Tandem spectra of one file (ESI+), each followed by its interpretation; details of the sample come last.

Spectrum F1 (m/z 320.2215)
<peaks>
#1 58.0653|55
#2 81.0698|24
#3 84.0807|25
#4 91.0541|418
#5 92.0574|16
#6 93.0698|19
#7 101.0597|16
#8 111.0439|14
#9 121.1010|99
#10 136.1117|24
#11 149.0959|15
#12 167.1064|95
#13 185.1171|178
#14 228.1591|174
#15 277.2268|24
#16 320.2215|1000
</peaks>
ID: Ion formula C19H30NO3+; adduct and structure open. Estimated probability 1.00. Observed at 3.1 min.
Fragment ions: 58.0653: C3H8N+ | 81.0698: C6H9+ | 84.0807: C5H10N+ | 91.0541: C7H7+ | 93.0698: C7H9+ | 121.1010: C9H13+ | 136.1117: C9H14N+ | 167.1064: C10H15O2+ | 185.1171: C10H17O3+ | 228.1591: C12H22NO3+ (C7H8 lost) | 320.2215: precursor

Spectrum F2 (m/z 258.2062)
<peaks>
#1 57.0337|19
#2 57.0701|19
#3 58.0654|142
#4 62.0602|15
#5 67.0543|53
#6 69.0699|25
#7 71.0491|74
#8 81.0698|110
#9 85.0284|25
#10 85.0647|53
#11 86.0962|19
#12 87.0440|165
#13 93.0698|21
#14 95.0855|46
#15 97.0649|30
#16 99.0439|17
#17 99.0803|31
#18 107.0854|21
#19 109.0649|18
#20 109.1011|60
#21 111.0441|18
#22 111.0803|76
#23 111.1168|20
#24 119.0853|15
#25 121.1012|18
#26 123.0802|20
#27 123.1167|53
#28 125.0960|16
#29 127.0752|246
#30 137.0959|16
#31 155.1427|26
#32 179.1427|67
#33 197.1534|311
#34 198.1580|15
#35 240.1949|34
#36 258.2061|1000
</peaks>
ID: Tentative composition C14H28NO3+. Estimated probability 0.86. Observed at 3.1 min.
Fragment ions: 57.0337: C3H5O+ | 57.0701: C4H9+ | 58.0654: C3H8N+ | 62.0602: C2H8NO+ | 67.0543: C5H7+ | 69.0699: C5H9+ | 71.0491: C4H7O+ | 81.0698: C6H9+ | 85.0284: C4H5O2+ | 85.0647: C5H9O+ | 86.0962: C5H12N+ | 87.0440: C4H7O2+ | 93.0698: C7H9+ | 95.0855: C7H11+ | 97.0649: C6H9O+ | 99.0439: C5H7O2+ | 99.0803: C6H11O+ | 107.0854: C8H11+ | 109.0649: C7H9O+ | 109.1011: C8H13+ | 111.0441: C6H7O2+ | 111.0803: C7H11O+ | 111.1168: C8H15+ | 119.0853: C9H11+ | 121.1012: C9H13+ | 123.0802: C8H11O+ | 123.1167: C9H15+ | 125.0960: C8H13O+ | 127.0752: C7H11O2+ | 137.0959: C9H13O+ | 155.1427: C10H19O+ | 179.1427: C12H19O+ (C2H9NO2 lost) | 197.1534: C12H21O2+ (C2H7NO lost) | 240.1949: C14H26NO2+ (H2O lost) | 258.2061: precursor

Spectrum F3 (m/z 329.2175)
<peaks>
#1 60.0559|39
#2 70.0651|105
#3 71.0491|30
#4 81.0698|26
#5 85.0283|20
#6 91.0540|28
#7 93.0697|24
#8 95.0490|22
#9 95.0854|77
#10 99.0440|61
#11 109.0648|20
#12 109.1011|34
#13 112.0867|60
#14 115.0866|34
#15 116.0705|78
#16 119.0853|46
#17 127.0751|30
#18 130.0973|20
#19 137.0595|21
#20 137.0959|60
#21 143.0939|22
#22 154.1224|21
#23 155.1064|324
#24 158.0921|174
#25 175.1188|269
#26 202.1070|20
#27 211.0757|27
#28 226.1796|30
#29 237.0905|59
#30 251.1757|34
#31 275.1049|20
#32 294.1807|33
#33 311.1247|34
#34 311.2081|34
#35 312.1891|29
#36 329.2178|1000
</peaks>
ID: Ion C15H29N4O4+, likely [M+H]+ of C15H28N4O4; structure open. Likely class: Carboxylic acids and derivatives. Estimated probability 0.96. Observed at 3.2 min.
Fragment ions: 70.0651: C4H8N+ | 71.0491: C4H7O+ | 81.0698: C6H9+ | 85.0283: C4H5O2+ | 91.0540: C7H7+ | 93.0697: C7H9+ | 95.0490: C6H7O+ | 95.0854: C7H11+ | 99.0440: C5H7O2+ | 109.0648: C7H9O+ | 109.1011: C8H13+ | 112.0867: C5H10N3+ | 115.0866: C5H11N2O+ | 116.0705: C5H10NO2+ | 119.0853: C9H11+ | 127.0751: C7H11O2+ | 130.0973: C5H12N3O+ | 137.0595: C8H9O2+ | 137.0959: C9H13O+ | 154.1224: C9H16NO+ | 155.1064: C9H15O2+ | 158.0921: C6H12N3O2+ | 175.1188: C6H15N4O2+ | 202.1070: C9H16NO4+ | 226.1796: C13H24NO2+ | 251.1757: C14H23N2O2+ (CH6N2O2 lost) | 294.1807: C15H24N3O3+ (H2O + NH3 lost) | 311.2081: C15H27N4O3+ (H2O lost) | 329.2178: precursor

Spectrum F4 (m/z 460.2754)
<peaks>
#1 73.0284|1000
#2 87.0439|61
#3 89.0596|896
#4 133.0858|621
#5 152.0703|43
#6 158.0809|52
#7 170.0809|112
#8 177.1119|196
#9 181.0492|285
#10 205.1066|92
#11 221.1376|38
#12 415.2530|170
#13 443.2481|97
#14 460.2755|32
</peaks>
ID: Ion C19H42NO11+, likely [M+NH4]+ of C19H38O11; structure open. Likely class: Carboxylic acids and derivatives. Estimated probability 0.94. Observed at 3.2 min.
Fragment ions: 73.0284: C3H5O2+ | 87.0439: C4H7O2+ | 89.0596: C4H9O2+ | 133.0858: C6H13O3+ | 152.0703: C8H10NO2+ | 158.0809: C7H12NO3+ | 170.0809: C8H12NO3+ | 177.1119: C8H17O4+ | 181.0492: C9H9O4+ | 205.1066: C9H17O5+ | 415.2530: C18H39O10+ (CH3NO lost) | 443.2481: C19H39O11+ (NH3 lost) | 460.2755: precursor
Structure candidates for C19H38O11 [M+NH4]+, most likely first: O=COCCOCCOCCOCCOCCOCCOCCOCCOCCO (in silico), p=0.21 | not listed, p=0.79

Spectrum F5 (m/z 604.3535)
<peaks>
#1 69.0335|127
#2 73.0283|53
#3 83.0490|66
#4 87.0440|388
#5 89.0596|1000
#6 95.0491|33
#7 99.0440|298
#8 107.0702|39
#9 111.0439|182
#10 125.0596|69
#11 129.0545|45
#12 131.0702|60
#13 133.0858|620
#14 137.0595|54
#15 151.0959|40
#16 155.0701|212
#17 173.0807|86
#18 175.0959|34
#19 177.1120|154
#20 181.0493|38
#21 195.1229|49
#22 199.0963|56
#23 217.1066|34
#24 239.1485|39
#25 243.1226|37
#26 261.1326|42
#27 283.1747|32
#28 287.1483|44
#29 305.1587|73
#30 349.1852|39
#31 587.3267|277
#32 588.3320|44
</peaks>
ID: Ion C26H54NO14+, likely [M+NH4]+ of C26H50O14; structure open. Estimated probability 0.96. Observed at 3.2 min.
Fragment ions: 69.0335: C4H5O+ | 73.0283: C3H5O2+ | 83.0490: C5H7O+ | 87.0440: C4H7O2+ | 89.0596: C4H9O2+ | 99.0440: C5H7O2+ | 111.0439: C6H7O2+ | 125.0596: C7H9O2+ | 129.0545: C6H9O3+ | 131.0702: C6H11O3+ | 133.0858: C6H13O3+ | 137.0595: C8H9O2+ | 151.0959: C6H15O4+ | 155.0701: C8H11O3+ | 173.0807: C8H13O4+ | 177.1120: C8H17O4+ | 195.1229: C8H19O5+ | 199.0963: C10H15O4+ | 261.1326: C12H21O6+ | 287.1483: C14H23O6+ | 305.1587: C14H25O7+ | 587.3267: C26H51O14+ (NH3 lost)

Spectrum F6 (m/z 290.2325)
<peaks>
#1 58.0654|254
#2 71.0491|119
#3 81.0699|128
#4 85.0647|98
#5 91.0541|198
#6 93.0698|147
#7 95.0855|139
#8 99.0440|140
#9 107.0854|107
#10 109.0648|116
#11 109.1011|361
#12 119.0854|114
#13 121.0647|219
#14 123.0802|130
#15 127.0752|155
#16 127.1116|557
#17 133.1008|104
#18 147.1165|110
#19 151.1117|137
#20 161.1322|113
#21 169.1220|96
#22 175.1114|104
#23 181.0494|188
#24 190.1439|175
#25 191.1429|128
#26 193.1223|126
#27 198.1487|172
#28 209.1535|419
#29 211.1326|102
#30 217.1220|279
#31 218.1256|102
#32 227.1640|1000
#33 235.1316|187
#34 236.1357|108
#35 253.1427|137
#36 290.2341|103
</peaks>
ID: Ion formula C15H32NO4+; adduct and structure open. Estimated probability 0.96. Observed at 3.2 min.
Fragment ions: 71.0491: C4H7O+ | 81.0699: C6H9+ | 85.0647: C5H9O+ | 91.0541: C7H7+ | 93.0698: C7H9+ | 95.0855: C7H11+ | 99.0440: C5H7O2+ | 107.0854: C8H11+ | 109.0648: C7H9O+ | 109.1011: C8H13+ | 119.0854: C9H11+ | 121.0647: C8H9O+ | 123.0802: C8H11O+ | 127.0752: C7H11O2+ | 127.1116: C8H15O+ | 133.1008: C10H13+ | 147.1165: C11H15+ | 151.1117: C10H15O+ | 161.1322: C12H17+ | 190.1439: C9H20NO3+ | 191.1429: C13H19O+ (C2H13NO3 lost) | 209.1535: C13H21O2+ (C2H11NO2 lost) | 227.1640: C13H23O3+ (C2H9NO lost) | 290.2341: precursor

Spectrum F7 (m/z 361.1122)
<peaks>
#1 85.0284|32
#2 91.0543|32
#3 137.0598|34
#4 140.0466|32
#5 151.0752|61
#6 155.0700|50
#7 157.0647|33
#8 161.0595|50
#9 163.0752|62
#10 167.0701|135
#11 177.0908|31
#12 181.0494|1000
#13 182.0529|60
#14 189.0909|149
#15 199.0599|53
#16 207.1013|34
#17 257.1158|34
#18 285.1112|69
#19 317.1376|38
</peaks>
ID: Ion C15H21O10+, likely [M+H]+ of C15H20O10; structure open. Estimated probability 0.93. Observed at 3.3 min.
Fragment ions: 151.0752: C9H11O2+ | 155.0700: C8H11O3+ | 161.0595: C10H9O2+ | 163.0752: C10H11O2+ | 167.0701: C9H11O3+ | 181.0494: C9H9O4+ | 189.0909: C12H13O2+ | 199.0599: C9H11O5+
Structure candidates for C15H20O10 [M+H]+, most likely first: COc1cc(C(=O)OCC2OC(O)C(O)C(O)C2O)cc(OC)c1O, p=0.29 | Benzoic acid + 1O, 2MeO, O-Hex, COc1cc(C(=O)OC2OC(CO)C(O)C(O)C2O)cc(OC)c1O, p=0.03 | syringoylglucose, COc1cc(C(=O)C(=O)C(O)C(O)C(O)C(O)CO)cc(OC)c1O, p=0.03 | not listed, p=0.65

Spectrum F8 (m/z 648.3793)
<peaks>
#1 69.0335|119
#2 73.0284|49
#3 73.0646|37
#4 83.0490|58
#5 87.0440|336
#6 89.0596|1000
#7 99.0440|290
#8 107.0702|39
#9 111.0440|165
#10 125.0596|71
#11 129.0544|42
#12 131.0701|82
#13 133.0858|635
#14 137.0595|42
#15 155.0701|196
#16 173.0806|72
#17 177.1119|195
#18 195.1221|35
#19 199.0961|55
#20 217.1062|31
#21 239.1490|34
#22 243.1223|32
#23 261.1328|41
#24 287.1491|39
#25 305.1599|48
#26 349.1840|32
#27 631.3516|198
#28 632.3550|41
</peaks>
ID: Ion C28H58NO15+, likely [M+NH4]+ of C28H54O15; structure open. Estimated probability 0.96. Observed at 3.3 min.
Fragment ions: 69.0335: C4H5O+ | 73.0284: C3H5O2+ | 83.0490: C5H7O+ | 87.0440: C4H7O2+ | 89.0596: C4H9O2+ | 99.0440: C5H7O2+ | 111.0440: C6H7O2+ | 125.0596: C7H9O2+ | 129.0544: C6H9O3+ | 131.0701: C6H11O3+ | 133.0858: C6H13O3+ | 137.0595: C8H9O2+ | 155.0701: C8H11O3+ | 173.0806: C8H13O4+ | 177.1119: C8H17O4+ | 199.0961: C10H15O4+ | 261.1328: C12H21O6+ | 305.1599: C14H25O7+ | 631.3516: C28H55O15+ (NH3 lost)
Structure candidates for C28H54O15 [M+NH4]+, most likely first: OCCOCCOCCOCCOCCOCCOC1COC2C(OCCOCCOCCOCCOCCO)COC12 (in silico), p=0.14 | not listed, p=0.86

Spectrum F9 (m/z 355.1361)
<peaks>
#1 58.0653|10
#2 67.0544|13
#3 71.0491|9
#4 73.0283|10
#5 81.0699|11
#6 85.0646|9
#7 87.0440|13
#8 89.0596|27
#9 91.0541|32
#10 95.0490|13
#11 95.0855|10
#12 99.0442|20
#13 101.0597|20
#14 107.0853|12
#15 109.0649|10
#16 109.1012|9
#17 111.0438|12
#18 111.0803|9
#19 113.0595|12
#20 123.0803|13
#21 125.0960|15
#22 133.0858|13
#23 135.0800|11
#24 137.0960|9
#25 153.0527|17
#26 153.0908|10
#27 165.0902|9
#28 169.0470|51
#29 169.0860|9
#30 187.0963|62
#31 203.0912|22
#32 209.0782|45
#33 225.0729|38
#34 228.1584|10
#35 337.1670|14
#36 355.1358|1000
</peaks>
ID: Ion C15H24NaO8+, likely [M+Na]+ of C15H24O8; structure open. Estimated probability 0.95. Observed at 3.3 min.
Fragment ions: 67.0544: C5H7+ | 71.0491: C4H7O+ | 73.0283: C3H5O2+ | 81.0699: C6H9+ | 85.0646: C5H9O+ | 87.0440: C4H7O2+ | 89.0596: C4H9O2+ | 91.0541: C7H7+ | 95.0490: C6H7O+ | 95.0855: C7H11+ | 99.0442: C5H7O2+ | 101.0597: C5H9O2+ | 107.0853: C8H11+ | 109.0649: C7H9O+ | 109.1012: C8H13+ | 111.0438: C6H7O2+ | 111.0803: C7H11O+ | 113.0595: C6H9O2+ | 123.0803: C8H11O+ | 125.0960: C8H13O+ | 133.0858: C6H13O3+ | 135.0800: C9H11O+ | 137.0960: C9H13O+ | 153.0527: C6H10NaO3+ | 153.0908: C9H13O2+ | 165.0902: C10H13O2+ | 169.0470: C6H10NaO4+ | 169.0860: C9H13O3+ | 187.0963: C9H15O4+ | 203.0912: C9H15O5+ | 209.0782: C9H14NaO4+ | 225.0729: C9H14NaO5+ | 355.1358: precursor

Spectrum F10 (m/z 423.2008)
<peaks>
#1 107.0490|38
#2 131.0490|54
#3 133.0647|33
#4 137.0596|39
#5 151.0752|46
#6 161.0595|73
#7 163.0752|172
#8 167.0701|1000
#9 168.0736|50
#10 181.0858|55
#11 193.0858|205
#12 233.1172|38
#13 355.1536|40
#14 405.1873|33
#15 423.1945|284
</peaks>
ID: Ion formula C22H31O8+; adduct and structure open. Likely class: Dibenzylbutane lignans. Estimated probability 1.00. Observed at 3.4 min.
Fragment ions: 131.0490: C9H7O+ | 151.0752: C9H11O2+ | 161.0595: C10H9O2+ | 163.0752: C10H11O2+ | 167.0701: C9H11O3+ | 181.0858: C10H13O3+ | 193.0858: C11H13O3+ | 355.1536: C21H23O5+ (CH8O3 lost)

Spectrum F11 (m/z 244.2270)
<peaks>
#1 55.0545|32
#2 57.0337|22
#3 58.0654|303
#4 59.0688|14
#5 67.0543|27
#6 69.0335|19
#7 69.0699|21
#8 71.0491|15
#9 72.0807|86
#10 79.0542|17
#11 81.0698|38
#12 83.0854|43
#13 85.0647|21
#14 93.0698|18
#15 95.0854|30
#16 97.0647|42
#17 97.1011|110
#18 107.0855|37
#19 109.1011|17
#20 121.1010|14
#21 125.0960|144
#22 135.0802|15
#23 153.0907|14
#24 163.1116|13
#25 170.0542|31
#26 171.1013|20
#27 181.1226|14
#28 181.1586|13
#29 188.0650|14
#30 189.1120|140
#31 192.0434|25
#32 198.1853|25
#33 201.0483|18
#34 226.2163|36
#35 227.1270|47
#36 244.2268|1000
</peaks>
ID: Ion formula C14H30NO2+; adduct and structure open. Estimated probability 0.96. Observed at 3.4 min.
Fragment ions: 55.0545: C4H7+ | 57.0337: C3H5O+ | 58.0654: C3H8N+ | 67.0543: C5H7+ | 69.0335: C4H5O+ | 69.0699: C5H9+ | 71.0491: C4H7O+ | 72.0807: C4H10N+ | 79.0542: C6H7+ | 81.0698: C6H9+ | 83.0854: C6H11+ | 85.0647: C5H9O+ | 93.0698: C7H9+ | 95.0854: C7H11+ | 97.0647: C6H9O+ | 97.1011: C7H13+ | 107.0855: C8H11+ | 109.1011: C8H13+ | 121.1010: C9H13+ | 125.0960: C8H13O+ | 181.1586: C12H21O+ (C2H9NO lost) | 198.1853: C12H24NO+ (C2H6O lost) | 226.2163: C14H28NO+ (H2O lost) | 244.2268: precursor

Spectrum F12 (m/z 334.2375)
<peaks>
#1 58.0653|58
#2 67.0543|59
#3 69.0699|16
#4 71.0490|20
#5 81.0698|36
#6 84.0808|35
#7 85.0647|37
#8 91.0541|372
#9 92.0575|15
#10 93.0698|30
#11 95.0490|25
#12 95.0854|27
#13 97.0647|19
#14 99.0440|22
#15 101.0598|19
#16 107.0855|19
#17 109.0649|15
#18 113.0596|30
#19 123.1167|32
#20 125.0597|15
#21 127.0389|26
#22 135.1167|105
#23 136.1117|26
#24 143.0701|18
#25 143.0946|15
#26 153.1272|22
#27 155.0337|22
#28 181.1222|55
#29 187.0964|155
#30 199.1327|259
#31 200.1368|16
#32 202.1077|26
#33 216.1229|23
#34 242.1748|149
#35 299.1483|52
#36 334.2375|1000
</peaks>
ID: Ion formula C20H32NO3+; adduct and structure open. Likely class: Benzene and substituted derivatives. Estimated probability 1.00. Observed at 3.4 min.
Fragment ions: 58.0653: C3H8N+ | 67.0543: C5H7+ | 69.0699: C5H9+ | 71.0490: C4H7O+ | 81.0698: C6H9+ | 84.0808: C5H10N+ | 85.0647: C5H9O+ | 91.0541: C7H7+ | 93.0698: C7H9+ | 95.0490: C6H7O+ | 95.0854: C7H11+ | 97.0647: C6H9O+ | 99.0440: C5H7O2+ | 101.0598: C5H9O2+ | 107.0855: C8H11+ | 109.0649: C7H9O+ | 113.0596: C6H9O2+ | 123.1167: C9H15+ | 125.0597: C7H9O2+ | 127.0389: C6H7O3+ | 135.1167: C10H15+ | 136.1117: C9H14N+ | 143.0701: C7H11O3+ | 153.1272: C10H17O+ | 181.1222: C11H17O2+ | 199.1327: C11H19O3+ | 242.1748: C13H24NO3+ (C7H8 lost) | 334.2375: precursor

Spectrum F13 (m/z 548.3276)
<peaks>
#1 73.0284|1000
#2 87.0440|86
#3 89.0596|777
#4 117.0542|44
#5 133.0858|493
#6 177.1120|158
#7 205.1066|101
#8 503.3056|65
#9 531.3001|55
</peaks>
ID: Ion C23H50NO13+, likely [M+NH4]+ of C23H46O13; structure open. Likely class: Carboxylic acids and derivatives. Estimated probability 0.88. Observed at 3.4 min.
Fragment ions: 73.0284: C3H5O2+ | 87.0440: C4H7O2+ | 89.0596: C4H9O2+ | 117.0542: C5H9O3+ | 133.0858: C6H13O3+ | 177.1120: C8H17O4+ | 205.1066: C9H17O5+ | 503.3056: C22H47O12+ (CH3NO lost) | 531.3001: C23H47O13+ (NH3 lost)
Structure candidates for C23H46O13 [M+NH4]+, most likely first: O=COCCOCCOCCOCCOCCOCCOCCOCCOCCOCCOCCO (in silico), p=0.20 | not listed, p=0.80

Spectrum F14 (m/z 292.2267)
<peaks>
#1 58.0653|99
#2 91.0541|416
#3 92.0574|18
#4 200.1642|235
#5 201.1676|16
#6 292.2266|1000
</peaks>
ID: Ion C18H30NO2+, likely [M]+ of C18H30NO2; structure open. Likely class: Benzene and substituted derivatives. Estimated probability 0.92. Observed at 3.7 min.
Fragment ions: 58.0653: C3H8N+ | 91.0541: C7H7+ | 200.1642: C11H22NO2+ (C7H8 lost) | 292.2266: precursor
Structure candidates for C18H30NO2 [M]+, most likely first: C[N+](C)(CCCCCCCCC(=O)O)Cc1ccccc1 (in silico), p=0.13 | not listed, p=0.87

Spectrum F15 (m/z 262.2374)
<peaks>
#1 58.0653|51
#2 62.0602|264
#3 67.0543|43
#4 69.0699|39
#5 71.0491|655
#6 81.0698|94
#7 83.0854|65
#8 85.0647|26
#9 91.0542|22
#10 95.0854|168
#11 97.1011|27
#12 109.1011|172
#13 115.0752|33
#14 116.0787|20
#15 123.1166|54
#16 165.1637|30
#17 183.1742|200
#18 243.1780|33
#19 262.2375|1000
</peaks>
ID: Tentative composition C14H32NO3+. Estimated probability 0.78. Observed at 3.7 min.
Fragment ions: 58.0653: C3H8N+ | 62.0602: C2H8NO+ | 67.0543: C5H7+ | 69.0699: C5H9+ | 71.0491: C4H7O+ | 81.0698: C6H9+ | 83.0854: C6H11+ | 95.0854: C7H11+ | 97.1011: C7H13+ | 109.1011: C8H13+ | 115.0752: C6H11O2+ | 123.1166: C9H15+ | 165.1637: C12H21+ (C2H11NO3 lost) | 183.1742: C12H23O+ (C2H9NO2 lost) | 262.2375: precursor

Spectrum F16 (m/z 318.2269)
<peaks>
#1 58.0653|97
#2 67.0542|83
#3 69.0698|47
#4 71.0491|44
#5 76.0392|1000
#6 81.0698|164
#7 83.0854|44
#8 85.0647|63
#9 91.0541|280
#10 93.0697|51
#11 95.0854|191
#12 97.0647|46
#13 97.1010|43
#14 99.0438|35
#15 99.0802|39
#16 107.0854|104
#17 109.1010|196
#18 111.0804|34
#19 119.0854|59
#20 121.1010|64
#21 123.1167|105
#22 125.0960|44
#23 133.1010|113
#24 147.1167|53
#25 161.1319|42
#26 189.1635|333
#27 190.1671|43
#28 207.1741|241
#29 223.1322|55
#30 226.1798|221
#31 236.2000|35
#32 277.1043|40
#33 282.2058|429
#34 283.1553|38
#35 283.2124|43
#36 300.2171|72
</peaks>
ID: Ion C16H32NO5+, likely [M+H]+ of C16H31NO5; structure open. Likely class: Carboxylic acids and derivatives. Estimated probability 0.96. Observed at 3.7 min.
Fragment ions: 58.0653: C3H8N+ | 67.0542: C5H7+ | 69.0698: C5H9+ | 71.0491: C4H7O+ | 76.0392: C2H6NO2+ | 81.0698: C6H9+ | 83.0854: C6H11+ | 85.0647: C5H9O+ | 91.0541: C7H7+ | 93.0697: C7H9+ | 95.0854: C7H11+ | 97.0647: C6H9O+ | 97.1010: C7H13+ | 107.0854: C8H11+ | 109.1010: C8H13+ | 119.0854: C9H11+ | 121.1010: C9H13+ | 123.1167: C9H15+ | 125.0960: C8H13O+ | 133.1010: C10H13+ | 147.1167: C11H15+ | 161.1319: C12H17+ | 189.1635: C14H21+ | 207.1741: C14H23O+ | 223.1322: C13H19O3+ (C3H13NO2 lost) | 226.1798: C13H24NO2+ (C3H8O3 lost) | 282.2058: C16H28NO3+ (2 H2O lost) | 300.2171: C16H30NO4+ (H2O lost)

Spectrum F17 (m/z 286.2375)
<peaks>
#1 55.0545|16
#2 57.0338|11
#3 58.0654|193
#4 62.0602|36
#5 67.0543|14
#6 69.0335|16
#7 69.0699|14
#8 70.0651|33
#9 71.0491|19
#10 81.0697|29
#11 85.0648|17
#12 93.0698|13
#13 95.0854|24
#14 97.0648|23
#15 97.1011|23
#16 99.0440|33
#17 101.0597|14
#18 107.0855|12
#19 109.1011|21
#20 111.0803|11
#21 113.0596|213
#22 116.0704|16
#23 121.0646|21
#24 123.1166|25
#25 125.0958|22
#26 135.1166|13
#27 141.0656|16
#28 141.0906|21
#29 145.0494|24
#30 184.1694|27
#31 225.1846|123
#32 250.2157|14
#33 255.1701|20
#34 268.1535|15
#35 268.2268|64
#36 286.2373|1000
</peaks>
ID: Ion C16H32NO3+, likely [M+H]+ of C16H31NO3; structure open. Estimated probability 0.78. Observed at 3.7 min.
Fragment ions: 55.0545: C4H7+ | 57.0338: C3H5O+ | 58.0654: C3H8N+ | 62.0602: C2H8NO+ | 67.0543: C5H7+ | 69.0335: C4H5O+ | 69.0699: C5H9+ | 70.0651: C4H8N+ | 71.0491: C4H7O+ | 81.0697: C6H9+ | 85.0648: C5H9O+ | 93.0698: C7H9+ | 95.0854: C7H11+ | 97.0648: C6H9O+ | 97.1011: C7H13+ | 99.0440: C5H7O2+ | 101.0597: C5H9O2+ | 107.0855: C8H11+ | 109.1011: C8H13+ | 111.0803: C7H11O+ | 113.0596: C6H9O2+ | 116.0704: C5H10NO2+ | 121.0646: C8H9O+ | 123.1166: C9H15+ | 125.0958: C8H13O+ | 135.1166: C10H15+ | 141.0906: C8H13O2+ | 184.1694: C11H22NO+ | 225.1846: C14H25O2+ (C2H7NO lost) | 250.2157: C16H28NO+ (2 H2O lost) | 268.2268: C16H30NO2+ (H2O lost) | 286.2373: precursor

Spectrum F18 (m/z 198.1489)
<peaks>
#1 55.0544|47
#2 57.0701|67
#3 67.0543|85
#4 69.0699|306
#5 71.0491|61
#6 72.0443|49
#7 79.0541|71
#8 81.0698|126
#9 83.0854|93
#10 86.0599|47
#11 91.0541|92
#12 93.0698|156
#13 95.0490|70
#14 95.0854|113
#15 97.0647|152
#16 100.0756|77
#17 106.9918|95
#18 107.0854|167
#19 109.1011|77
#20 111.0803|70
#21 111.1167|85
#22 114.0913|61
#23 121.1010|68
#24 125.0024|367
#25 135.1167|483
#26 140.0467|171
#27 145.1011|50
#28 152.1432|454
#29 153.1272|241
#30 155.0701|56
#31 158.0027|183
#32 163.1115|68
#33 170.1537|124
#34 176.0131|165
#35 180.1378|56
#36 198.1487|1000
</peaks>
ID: Ion formula C11H20NO2+; adduct and structure open. Estimated probability 1.00. Observed at 3.8 min.
Fragment ions: 55.0544: C4H7+ | 57.0701: C4H9+ | 67.0543: C5H7+ | 69.0699: C5H9+ | 71.0491: C4H7O+ | 72.0443: C3H6NO+ | 79.0541: C6H7+ | 81.0698: C6H9+ | 83.0854: C6H11+ | 86.0599: C4H8NO+ | 91.0541: C7H7+ | 93.0698: C7H9+ | 95.0490: C6H7O+ | 95.0854: C7H11+ | 97.0647: C6H9O+ | 100.0756: C5H10NO+ (C6H10O lost) | 107.0854: C8H11+ (C3H9NO2 lost) | 109.1011: C8H13+ (C3H7NO2 lost) | 111.0803: C7H11O+ (C4H9NO lost) | 111.1167: C8H15+ (C3H5NO2 lost) | 114.0913: C6H12NO+ (C5H8O lost) | 121.1010: C9H13+ (C2H7NO2 lost) | 135.1167: C10H15+ (CH5NO2 lost) | 145.1011: C11H13+ (2 H2O + NH3 lost) | 152.1432: C10H18N+ (CH2O2 lost) | 153.1272: C10H17O+ (CH3NO lost) | 163.1115: C11H15O+ (H2O + NH3 lost) | 170.1537: C10H20NO+ (CO lost) | 180.1378: C11H18NO+ (H2O lost) | 198.1487: precursor
Structure candidates, most likely first: azacyclododecane-2,12-dione, O=C1CCCCCCCCCC(=O)N1 as [M+H]+, p=0.09 | 11-amino-11-oxoundecanoic acid, NC(=O)CCCCCCCCCC(=O)O as [M+H-H2O]+ (in silico), p=0.03 | not listed, p=0.88

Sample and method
Source given for the study: built environment
Acquired on: Q Exactive
Preparation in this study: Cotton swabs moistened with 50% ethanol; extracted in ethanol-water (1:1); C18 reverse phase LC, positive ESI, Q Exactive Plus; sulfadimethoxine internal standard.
Sample metadata: material: metal surface swab; setting: research building; method: C18 positive ESI Q Exactive Plus; extract: 50% ethanol; surface location: door_handle_lab
Title: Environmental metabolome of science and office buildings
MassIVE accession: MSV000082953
